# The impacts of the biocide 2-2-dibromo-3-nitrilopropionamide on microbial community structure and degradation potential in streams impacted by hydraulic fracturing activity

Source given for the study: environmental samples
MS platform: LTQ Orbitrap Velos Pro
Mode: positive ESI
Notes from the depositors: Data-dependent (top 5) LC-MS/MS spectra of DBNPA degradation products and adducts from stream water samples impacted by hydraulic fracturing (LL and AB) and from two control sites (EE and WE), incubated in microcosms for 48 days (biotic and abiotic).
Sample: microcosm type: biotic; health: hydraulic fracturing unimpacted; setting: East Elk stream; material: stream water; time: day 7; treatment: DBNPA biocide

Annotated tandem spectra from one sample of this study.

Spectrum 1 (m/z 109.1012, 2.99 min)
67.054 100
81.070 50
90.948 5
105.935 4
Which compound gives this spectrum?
Ion formula C8H13+; adduct and structure open.
Fragment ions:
m/z 67.054 C5H7+ loss of C3H6
m/z 81.070 C6H9+ loss of C2H4

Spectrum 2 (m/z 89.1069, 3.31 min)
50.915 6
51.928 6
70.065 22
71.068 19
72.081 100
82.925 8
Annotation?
Ion C4H13N2+, likely [M+H]+ of C4H12N2; structure open. Likely class: Organonitrogen compounds.
Fragment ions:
m/z 72.081 C4H10N+ loss of NH3
Possible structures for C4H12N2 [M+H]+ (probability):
1,1-Dimethylethylenediamine, CN(C)CCN (7%)
Putrescine, NCCCCN (4%)
not listed (89%)

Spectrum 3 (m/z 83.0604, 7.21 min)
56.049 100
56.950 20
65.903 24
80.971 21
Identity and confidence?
Ion C4H7N2+, likely [M+H]+ of C4H6N2; structure open.
Fragment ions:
m/z 56.049 C3H6N+ loss of HCN
Possible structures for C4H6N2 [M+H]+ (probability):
Fomepizole, Cc1cn[nH]c1 (30%)
1-Methylimidazole, Cn1ccnc1 (6%)
not listed (64%)

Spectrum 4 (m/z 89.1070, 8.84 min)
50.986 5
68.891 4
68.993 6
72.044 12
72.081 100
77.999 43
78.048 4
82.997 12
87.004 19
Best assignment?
Ion C4H13N2+, likely [M+H]+ of C4H12N2; structure open. Likely class: Organonitrogen compounds.
Fragment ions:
m/z 72.081 C4H10N+ loss of NH3
Possible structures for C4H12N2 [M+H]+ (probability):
Putrescine, NCCCCN (29%)
not listed (71%)

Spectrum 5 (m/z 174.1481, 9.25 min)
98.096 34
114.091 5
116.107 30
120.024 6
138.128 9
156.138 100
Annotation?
Ion C9H20NO2+, likely [M+H]+ of C9H19NO2; structure open.
Fragment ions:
m/z 98.096 C6H12N+ loss of C3H8O2
m/z 114.091 C6H12NO+ loss of C3H8O
m/z 116.107 C6H14NO+ loss of C3H6O
m/z 138.128 C9H16N+ loss of 2 H2O
m/z 156.138 C9H18NO+ loss of H2O

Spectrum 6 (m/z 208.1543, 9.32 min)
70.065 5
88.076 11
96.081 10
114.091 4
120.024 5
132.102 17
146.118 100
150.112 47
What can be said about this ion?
Ion C9H22NO4+, likely [M+H]+ of C9H21NO4; structure open.
Fragment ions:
m/z 70.065 C4H8N+
m/z 88.076 C4H10NO+
m/z 96.081 C6H10N+
m/z 114.091 C6H12NO+ loss of C3H10O3
m/z 132.102 C6H14NO2+ loss of C3H8O2
m/z 146.118 C7H16NO2+ loss of C2H6O2
m/z 150.112 C6H16NO3+ loss of C3H6O

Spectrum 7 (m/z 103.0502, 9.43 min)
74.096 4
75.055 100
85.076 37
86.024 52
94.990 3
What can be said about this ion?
Ion C3H7N2O2+, likely [M+H]+ of C3H6N2O2; structure open.
Fragment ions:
m/z 75.055 C2H7N2O+ loss of CO
m/z 86.024 C3H4NO2+ loss of NH3
Possible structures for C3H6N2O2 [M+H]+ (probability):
Malonamide, NC(=O)CC(N)=O (27%)
not listed (73%)

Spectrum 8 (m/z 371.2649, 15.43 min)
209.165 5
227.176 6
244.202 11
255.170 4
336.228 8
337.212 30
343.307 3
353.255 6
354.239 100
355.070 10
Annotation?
Ion C18H35N4O4+, likely [M+H]+ of C18H34N4O4; structure open.
Fragment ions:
m/z 209.165 C12H21N2O+
m/z 227.176 C12H23N2O2+
m/z 244.202 C12H26N3O2+
m/z 255.170 C13H23N2O3+
m/z 336.228 C18H30N3O3+ loss of H2O + NH3
m/z 353.255 C18H33N4O3+ loss of H2O
m/z 354.239 C18H32N3O4+ loss of NH3
Possible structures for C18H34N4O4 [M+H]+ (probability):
N'-[6-[(6-amino-6-oxohexanoyl)amino]hexyl]hexanediamide, NC(=O)CCCCC(=O)NCCCCCCNC(=O)CCCCC(N)=O (39%)
not listed (61%)

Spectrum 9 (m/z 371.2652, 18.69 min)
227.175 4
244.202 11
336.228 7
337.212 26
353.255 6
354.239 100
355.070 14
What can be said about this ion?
Ion C18H35N4O4+, likely [M+H]+ of C18H34N4O4; structure open.
Fragment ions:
m/z 227.175 C12H23N2O2+
m/z 244.202 C12H26N3O2+
m/z 336.228 C18H30N3O3+ loss of H2O + NH3
m/z 353.255 C18H33N4O3+ loss of H2O
m/z 354.239 C18H32N3O4+ loss of NH3
Possible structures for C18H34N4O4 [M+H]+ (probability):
N'-[6-[(6-amino-6-oxohexanoyl)amino]hexyl]hexanediamide, NC(=O)CCCCC(=O)NCCCCCCNC(=O)CCCCC(N)=O (39%)
not listed (61%)

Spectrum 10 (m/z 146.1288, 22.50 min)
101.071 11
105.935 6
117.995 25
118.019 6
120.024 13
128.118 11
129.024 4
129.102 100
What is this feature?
Ion C6H16N3O+, likely [M+H]+ of C6H15N3O; structure open.
Fragment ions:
m/z 101.071 C4H9N2O+ loss of C2H7N
m/z 128.118 C6H14N3+ loss of H2O
m/z 129.102 C6H13N2O+ loss of NH3
Possible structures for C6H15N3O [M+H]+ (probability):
2-amino-N-(4-aminobutyl)acetamide, NCCCCNC(=O)CN (15%)
3-amino-N-(3-aminopropyl)propanamide, NCCCNC(=O)CCN (3%)
not listed (82%)

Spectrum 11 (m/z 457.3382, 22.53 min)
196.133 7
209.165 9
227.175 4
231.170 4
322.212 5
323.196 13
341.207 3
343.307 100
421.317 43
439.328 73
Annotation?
Ion C23H45N4O5+, likely [M+H]+ of C23H44N4O5; structure open.
Fragment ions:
m/z 196.133 C11H18NO2+
m/z 209.165 C12H21N2O+
m/z 231.170 C11H23N2O3+
m/z 343.307 C18H39N4O2+
m/z 421.317 C23H41N4O3+ loss of 2 H2O
m/z 439.328 C23H43N4O4+ loss of H2O

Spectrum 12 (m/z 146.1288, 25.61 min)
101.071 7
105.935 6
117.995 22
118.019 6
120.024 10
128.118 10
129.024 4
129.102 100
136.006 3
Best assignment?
Ion C6H16N3O+, likely [M+H]+ of C6H15N3O; structure open.
Fragment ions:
m/z 101.071 C4H9N2O+ loss of C2H7N
m/z 128.118 C6H14N3+ loss of H2O
m/z 129.102 C6H13N2O+ loss of NH3
Possible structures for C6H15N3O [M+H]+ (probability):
2-amino-N-(4-aminobutyl)acetamide, NCCCCNC(=O)CN (15%)
3-amino-N-(3-aminopropyl)propanamide, NCCCNC(=O)CCN (3%)
not listed (82%)

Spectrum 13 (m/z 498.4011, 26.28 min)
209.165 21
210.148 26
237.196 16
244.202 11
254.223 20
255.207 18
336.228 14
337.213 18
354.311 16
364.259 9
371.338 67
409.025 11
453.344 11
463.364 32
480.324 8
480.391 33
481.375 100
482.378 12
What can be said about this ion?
Ion C26H52N5O4+, likely [M+H]+ of C26H51N5O4; structure open.
Fragment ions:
m/z 209.165 C12H21N2O+
m/z 210.148 C12H20NO2+
m/z 237.196 C14H25N2O+
m/z 244.202 C12H26N3O2+
m/z 254.223 C14H28N3O+
m/z 255.207 C14H27N2O2+
m/z 336.228 C20H32O4+•
m/z 354.311 C20H40N3O2+
m/z 371.338 C20H43N4O2+
m/z 453.344 C24H45N4O4+ loss of C2H7N
m/z 463.364 C26H47N4O3+ loss of H2O + NH3
m/z 480.391 C26H50N5O3+ loss of H2O
m/z 481.375 C26H49N4O4+ loss of NH3

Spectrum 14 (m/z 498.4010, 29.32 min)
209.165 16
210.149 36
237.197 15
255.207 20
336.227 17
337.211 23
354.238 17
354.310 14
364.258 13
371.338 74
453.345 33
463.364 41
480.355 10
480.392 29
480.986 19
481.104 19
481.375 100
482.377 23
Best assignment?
Ion C26H52N5O4+, likely [M+H]+ of C26H51N5O4; structure open.
Fragment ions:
m/z 209.165 C12H21N2O+
m/z 210.149 C12H20NO2+
m/z 237.197 C14H25N2O+
m/z 255.207 C14H27N2O2+
m/z 354.238 C18H32N3O4+
m/z 354.310 C20H40N3O2+
m/z 371.338 C20H43N4O2+
m/z 453.345 C24H45N4O4+ loss of C2H7N
m/z 463.364 C26H47N4O3+ loss of H2O + NH3
m/z 480.392 C26H50N5O3+ loss of H2O
m/z 481.375 C26H49N4O4+ loss of NH3

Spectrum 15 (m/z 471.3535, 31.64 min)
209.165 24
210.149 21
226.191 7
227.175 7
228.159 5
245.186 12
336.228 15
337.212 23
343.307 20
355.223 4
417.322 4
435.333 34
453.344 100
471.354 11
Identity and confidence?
Ion C24H47N4O5+, likely [M+H]+ of C24H46N4O5; structure open. Likely class: Fatty Acyls.
Fragment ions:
m/z 209.165 C12H21N2O+
m/z 210.149 C12H20NO2+
m/z 226.191 C12H24N3O+
m/z 227.175 C12H23N2O2+
m/z 228.159 C12H22NO3+
m/z 245.186 C12H25N2O3+
m/z 336.228 C20H32O4+•
m/z 343.307 C18H39N4O2+
m/z 355.223 C18H31N2O5+
m/z 435.333 C24H43N4O3+ loss of 2 H2O
m/z 453.344 C24H45N4O4+ loss of H2O
m/z 471.354 C24H47N4O5+ precursor
Possible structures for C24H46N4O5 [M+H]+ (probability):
NCCCCCCNC(=O)CCCCC(=O)NCCCCCCNC(=O)CCCCC(=O)O (51%)
not listed (49%)

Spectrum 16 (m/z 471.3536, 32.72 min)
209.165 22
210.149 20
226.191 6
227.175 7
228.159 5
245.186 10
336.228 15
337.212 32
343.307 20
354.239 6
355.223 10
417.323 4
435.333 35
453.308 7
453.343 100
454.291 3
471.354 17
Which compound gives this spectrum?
Ion C24H47N4O5+, likely [M+H]+ of C24H46N4O5; structure open. Likely class: Fatty Acyls.
Fragment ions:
m/z 209.165 C12H21N2O+
m/z 210.149 C12H20NO2+
m/z 226.191 C12H24N3O+
m/z 227.175 C12H23N2O2+
m/z 228.159 C12H22NO3+
m/z 245.186 C12H25N2O3+
m/z 336.228 C20H32O4+•
m/z 343.307 C18H39N4O2+
m/z 354.239 C18H32N3O4+
m/z 355.223 C18H31N2O5+
m/z 435.333 C24H43N4O3+ loss of 2 H2O
m/z 453.343 C24H45N4O4+ loss of H2O
m/z 471.354 C24H47N4O5+ precursor
Possible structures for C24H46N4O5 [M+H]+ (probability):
NCCCCCCNC(=O)CCCCC(=O)NCCCCCCNC(=O)CCCCC(=O)O (51%)
not listed (49%)

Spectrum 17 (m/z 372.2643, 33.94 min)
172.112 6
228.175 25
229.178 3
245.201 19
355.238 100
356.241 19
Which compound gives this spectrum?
Ion C22H34N3O2+, likely [M+H]+ of C22H33N3O2; structure open.
Fragment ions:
m/z 172.112 C12H14N+
m/z 228.175 C16H22N+
m/z 245.201 C16H25N2+
m/z 355.238 C22H31N2O2+ loss of NH3

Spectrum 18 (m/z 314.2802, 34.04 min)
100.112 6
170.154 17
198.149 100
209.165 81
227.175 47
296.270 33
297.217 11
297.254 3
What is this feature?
Ion C17H36N3O2+, likely [M+H]+ of C17H35N3O2; structure open.
Fragment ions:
m/z 100.112 C6H14N+
m/z 170.154 C10H20NO+
m/z 198.149 C11H20NO2+
m/z 227.175 C12H23N2O2+ loss of C5H13N
m/z 296.270 C17H34N3O+ loss of H2O
Possible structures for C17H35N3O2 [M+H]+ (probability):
CCCCCNC(=O)CCCCC(=O)NCCCCCCN (in silico) (19%)
not listed (81%)

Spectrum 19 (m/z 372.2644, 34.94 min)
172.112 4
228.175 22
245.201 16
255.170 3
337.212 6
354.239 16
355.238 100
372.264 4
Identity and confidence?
Ion C22H34N3O2+, likely [M+H]+ of C22H33N3O2; structure open.
Fragment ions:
m/z 228.175 C16H22N+
m/z 245.201 C16H25N2+
m/z 355.238 C22H31N2O2+ loss of NH3
m/z 372.264 C22H34N3O2+ precursor

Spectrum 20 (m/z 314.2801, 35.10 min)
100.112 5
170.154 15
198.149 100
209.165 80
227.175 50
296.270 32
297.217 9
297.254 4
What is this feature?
Ion C17H36N3O2+, likely [M+H]+ of C17H35N3O2; structure open.
Fragment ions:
m/z 100.112 C6H14N+
m/z 170.154 C10H20NO+
m/z 198.149 C11H20NO2+
m/z 227.175 C12H23N2O2+ loss of C5H13N
m/z 296.270 C17H34N3O+ loss of H2O
Possible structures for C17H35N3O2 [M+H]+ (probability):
CCCCCNC(=O)CCCCC(=O)NCCCCCCN (in silico) (19%)
not listed (81%)

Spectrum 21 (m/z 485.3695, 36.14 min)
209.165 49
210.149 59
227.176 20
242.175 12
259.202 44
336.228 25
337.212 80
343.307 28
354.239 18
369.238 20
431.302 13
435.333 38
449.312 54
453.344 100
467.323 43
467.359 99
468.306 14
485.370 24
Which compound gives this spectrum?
Ion C25H49N4O5+, likely [M+H]+ of C25H48N4O5; structure open.
Fragment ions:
m/z 209.165 C12H21N2O+
m/z 210.149 C12H20NO2+
m/z 227.176 C12H23N2O2+
m/z 242.175 C13H24NO3+
m/z 259.202 C13H27N2O3+
m/z 336.228 C20H32O4+•
m/z 343.307 C18H39N4O2+
m/z 354.239 C18H32N3O4+
m/z 369.238 C19H33N2O5+
m/z 435.333 C24H43N4O3+ loss of CH6O2
m/z 453.344 C24H45N4O4+ loss of CH4O
m/z 467.359 C25H47N4O4+ loss of H2O
m/z 485.370 C25H49N4O5+ precursor

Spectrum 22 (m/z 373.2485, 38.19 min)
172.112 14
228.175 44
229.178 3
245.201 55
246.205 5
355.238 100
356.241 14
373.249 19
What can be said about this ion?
Ion C22H33N2O3+, likely [M+H]+ of C22H32N2O3; structure open.
Fragment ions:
m/z 172.112 C12H14N+
m/z 228.175 C16H22N+
m/z 245.201 C16H25N2+
m/z 355.238 C22H31N2O2+ loss of H2O
m/z 373.249 C22H33N2O3+ precursor

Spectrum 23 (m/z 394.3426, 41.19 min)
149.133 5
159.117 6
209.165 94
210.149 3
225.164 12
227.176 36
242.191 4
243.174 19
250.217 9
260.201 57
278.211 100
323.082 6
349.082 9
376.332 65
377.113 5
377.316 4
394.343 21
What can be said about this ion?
Tentative composition C23H44N3O2+.
Fragment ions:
m/z 149.133 C11H17+
m/z 159.117 C12H15+
m/z 209.165 C12H21N2O+
m/z 227.176 C12H23N2O2+
m/z 250.217 C16H28NO+
m/z 278.211 C17H28NO2+
m/z 376.332 C23H42N3O+ loss of H2O
m/z 394.343 C23H44N3O2+ precursor

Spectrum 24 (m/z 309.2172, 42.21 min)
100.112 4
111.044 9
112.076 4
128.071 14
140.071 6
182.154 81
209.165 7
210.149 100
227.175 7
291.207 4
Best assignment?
Ion C17H29N2O3+, likely [M+H]+ of C17H28N2O3; structure open.
Fragment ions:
m/z 111.044 C6H7O2+
m/z 112.076 C6H10NO+
m/z 128.071 C6H10NO2+
m/z 140.071 C7H10NO2+
m/z 182.154 C11H20NO+
m/z 209.165 C12H21N2O+
m/z 210.149 C12H20NO2+ loss of C5H9NO
m/z 227.175 C12H23N2O2+ loss of C5H6O

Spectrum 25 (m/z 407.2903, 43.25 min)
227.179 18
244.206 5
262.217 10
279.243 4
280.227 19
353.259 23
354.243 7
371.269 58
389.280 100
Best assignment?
Ion C23H39N2O4+, likely [M+H]+ of C23H38N2O4; structure open.
Fragment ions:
m/z 227.179 C17H23+
m/z 244.206 C17H26N+
m/z 262.217 C17H28NO+
m/z 280.227 C17H30NO2+
m/z 353.259 C23H33N2O+ loss of 3 H2O
m/z 354.243 C23H32NO2+ loss of 2 H2O + NH3
m/z 371.269 C23H35N2O2+ loss of 2 H2O
m/z 389.280 C23H37N2O3+ loss of H2O

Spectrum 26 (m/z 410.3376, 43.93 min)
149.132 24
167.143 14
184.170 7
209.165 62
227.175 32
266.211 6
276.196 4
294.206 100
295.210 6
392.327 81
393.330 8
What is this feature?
Ion C23H44N3O3+, likely [M+H]+ of C23H43N3O3; structure open.
Fragment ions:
m/z 149.132 C11H17+
m/z 167.143 C11H19O+
m/z 184.170 C11H22NO+
m/z 209.165 C12H21N2O+
m/z 227.175 C12H23N2O2+
m/z 266.211 C16H28NO2+
m/z 294.206 C17H28NO3+
m/z 392.327 C23H42N3O2+ loss of H2O
Possible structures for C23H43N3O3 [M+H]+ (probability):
O=C1CCCCCCCCCCNC(=O)CCCCC(=O)NCCCCCCN1 (in silico) (14%)
not listed (86%)

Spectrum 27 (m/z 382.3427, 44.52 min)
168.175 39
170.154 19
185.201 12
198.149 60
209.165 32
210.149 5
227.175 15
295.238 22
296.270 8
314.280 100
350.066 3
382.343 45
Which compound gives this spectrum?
Ion C22H44N3O2+, likely [M+H]+ of C22H43N3O2; structure open.
Fragment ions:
m/z 168.175 C11H22N+
m/z 170.154 C10H20NO+
m/z 185.201 C11H25N2+
m/z 198.149 C11H20NO2+
m/z 209.165 C12H21N2O+
m/z 210.149 C12H20NO2+
m/z 227.175 C12H23N2O2+
m/z 295.238 C17H31N2O2+ loss of C5H13N
m/z 296.270 C17H34N3O+ loss of C5H10O
m/z 314.280 C17H36N3O2+ loss of C5H8
m/z 382.343 C22H44N3O2+ precursor

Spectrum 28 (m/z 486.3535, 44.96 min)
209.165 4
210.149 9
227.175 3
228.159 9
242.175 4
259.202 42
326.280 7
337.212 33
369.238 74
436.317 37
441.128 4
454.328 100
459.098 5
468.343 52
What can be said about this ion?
Ion C25H48N3O6+, likely [M+H]+ of C25H47N3O6; structure open. Likely class: Fatty Acyls.
Fragment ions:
m/z 210.149 C12H20NO2+
m/z 228.159 C12H22NO3+
m/z 259.202 C13H27N2O3+
m/z 326.280 C18H36N3O2+
m/z 369.238 C19H33N2O5+
m/z 436.317 C24H42N3O4+ loss of CH6O2
m/z 454.328 C24H44N3O5+ loss of CH4O
m/z 468.343 C25H46N3O5+ loss of H2O
Possible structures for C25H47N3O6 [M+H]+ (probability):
COC(=O)CCCCC(=O)NCCCCCCNC(=O)CCCCC(=O)NCCCCCCO (in silico) (10%)
not listed (90%)

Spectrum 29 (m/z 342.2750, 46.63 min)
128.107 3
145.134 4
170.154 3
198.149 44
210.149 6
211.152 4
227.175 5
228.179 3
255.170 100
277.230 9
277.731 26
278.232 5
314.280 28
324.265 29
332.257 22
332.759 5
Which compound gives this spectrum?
Ion C18H36N3O3+, likely [M+H]+ of C18H35N3O3; structure open. Likely class: Carboxylic acids and derivatives.
Fragment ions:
m/z 145.134 C7H17N2O+
m/z 198.149 C11H20NO2+
m/z 210.149 C12H20NO2+
m/z 227.175 C12H23N2O2+
m/z 255.170 C13H23N2O3+ loss of C5H13N
m/z 314.280 C17H36N3O2+ loss of CO
m/z 324.265 C18H34N3O2+ loss of H2O
